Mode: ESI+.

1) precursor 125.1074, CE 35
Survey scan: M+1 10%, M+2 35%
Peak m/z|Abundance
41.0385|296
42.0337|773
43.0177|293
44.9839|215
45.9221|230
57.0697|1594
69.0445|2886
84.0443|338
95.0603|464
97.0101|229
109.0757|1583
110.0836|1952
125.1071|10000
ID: The ion is C7H13N2+. Class: Azoles. RT 776 s.
Annotated peaks: 41.0385 = C3H5+ (loss of C4H8N2); 42.0337 = C2H4N+ (loss of C5H9N); 57.0697 = C4H9+ (loss of C3H4N2); 69.0445 = C3H5N2+ (loss of C4H8); 95.0603 = C5H7N2+ (loss of C2H6); 109.0757 = C6H9N2+ (loss of CH4); 125.1071 = C7H13N2+ precursor

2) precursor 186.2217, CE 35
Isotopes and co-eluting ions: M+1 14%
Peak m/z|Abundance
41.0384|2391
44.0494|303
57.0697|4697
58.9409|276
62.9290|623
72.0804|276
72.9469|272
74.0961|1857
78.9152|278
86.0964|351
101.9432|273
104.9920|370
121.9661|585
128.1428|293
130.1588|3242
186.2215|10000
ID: The ion is C12H28N+. Class: Organonitrogen compounds. RT 775 s.
Annotated peaks: 41.0384 = C3H5+; 44.0494 = C2H6N+; 57.0697 = C4H9+; 72.0804 = C4H10N+; 74.0961 = C4H12N+; 86.0964 = C5H12N+; 128.1428 = C8H18N+ (loss of C4H10); 130.1588 = C8H20N+ (loss of C4H8); 186.2215 = C12H28N+ precursor

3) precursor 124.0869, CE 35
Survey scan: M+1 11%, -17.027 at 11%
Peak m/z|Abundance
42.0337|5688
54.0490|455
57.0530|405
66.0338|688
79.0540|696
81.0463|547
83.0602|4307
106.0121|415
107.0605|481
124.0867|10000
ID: The ion is C6H10N3+. RT 776 s.
Annotated peaks: 42.0337 = C2H4N+ (loss of C4H6N2); 66.0338 = C4H4N+ (loss of C2H6N2); 83.0602 = C4H7N2+ (loss of C2H3N); 107.0605 = C6H7N2+ (loss of NH3); 124.0867 = C6H10N3+ precursor

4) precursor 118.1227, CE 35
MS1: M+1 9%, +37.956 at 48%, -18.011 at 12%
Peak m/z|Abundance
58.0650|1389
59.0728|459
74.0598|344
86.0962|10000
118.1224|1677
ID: The ion is C6H16NO+. RT 773 s.
Annotated peaks: 58.0650 = C3H8N+ (loss of C3H8O); 86.0962 = C5H12N+ (loss of CH4O); 118.1224 = C6H16NO+ precursor

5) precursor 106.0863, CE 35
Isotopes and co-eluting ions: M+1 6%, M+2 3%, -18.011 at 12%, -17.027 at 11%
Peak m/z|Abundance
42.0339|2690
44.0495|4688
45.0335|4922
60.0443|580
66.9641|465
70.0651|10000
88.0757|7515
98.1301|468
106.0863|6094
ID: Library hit: Diethanolamine; C4H11NO2; [M+H]+; C(CO)NCCO. Stereochemistry is not determined. Class: Organic nitrogen compounds / Organonitrogen compounds. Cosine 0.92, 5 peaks. RT 776 s.
Annotated peaks: 42.0339 = C2H4N+ (loss of C2H8O2); 44.0495 = C2H6N+ (loss of C2H6O2); 45.0335 = C2H5O+ (loss of C2H7NO); 70.0651 = C4H8N+ (loss of 2 H2O); 88.0757 = C4H10NO+ (loss of H2O); 106.0863 = C4H12NO2+ precursor

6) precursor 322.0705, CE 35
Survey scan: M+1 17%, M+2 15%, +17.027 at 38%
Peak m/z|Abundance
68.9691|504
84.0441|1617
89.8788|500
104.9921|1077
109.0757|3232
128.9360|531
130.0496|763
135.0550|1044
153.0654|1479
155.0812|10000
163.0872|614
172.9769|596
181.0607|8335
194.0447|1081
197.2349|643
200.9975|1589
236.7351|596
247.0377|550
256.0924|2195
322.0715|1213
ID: The ion is C10H16N3O7S+. Another ion of the same compound would help confirm this. RT 775 s.
Annotated peaks: 84.0441 = C4H6NO+; 109.0757 = C6H9N2+; 130.0496 = C5H8NO3+; 135.0550 = C7H7N2O+; 153.0654 = C7H9N2O2+; 155.0812 = C7H11N2O2+; 163.0872 = C9H11N2O+; 181.0607 = C8H9N2O3+; 194.0447 = C9H8NO4+; 247.0377 = C8H11N2O5S+ (loss of C2H5NO2); 256.0924 = C10H14N3O5+ (loss of H2O2S); 322.0715 = C10H16N3O7S+ precursor

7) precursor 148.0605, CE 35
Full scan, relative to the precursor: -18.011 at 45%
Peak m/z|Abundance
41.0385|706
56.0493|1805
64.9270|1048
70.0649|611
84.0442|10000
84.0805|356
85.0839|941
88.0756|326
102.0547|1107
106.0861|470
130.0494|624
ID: Tentative: glutamic acid (C5H9NO4, [M+H]+), NC(CCC(=O)O)C(=O)O, or a close isomer. Belongs to Organic acids and derivatives / Carboxylic acids and derivatives. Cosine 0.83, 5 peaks. RT 774 s.
Annotated peaks: 41.0385 = C3H5+; 56.0493 = C3H6N+ (loss of C2H4O4); 84.0442 = C4H6NO+ (loss of CH2O2 + H2O); 102.0547 = C4H8NO2+ (loss of CH2O2)

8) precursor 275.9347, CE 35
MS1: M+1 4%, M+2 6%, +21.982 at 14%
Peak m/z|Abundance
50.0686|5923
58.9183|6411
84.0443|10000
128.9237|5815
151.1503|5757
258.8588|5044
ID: Unassigned. RT 775 s.

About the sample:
Species: Homo sapiens
Instrument: Thermo Orbitrap Fusion Lumos Tribrid
Material: CAR-T cells
Method: HILIC positive mode
Health: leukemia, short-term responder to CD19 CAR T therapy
Treatment: rapamycin (mTOR inhibitor)
This injection: outcome: Short term responders
Dataset: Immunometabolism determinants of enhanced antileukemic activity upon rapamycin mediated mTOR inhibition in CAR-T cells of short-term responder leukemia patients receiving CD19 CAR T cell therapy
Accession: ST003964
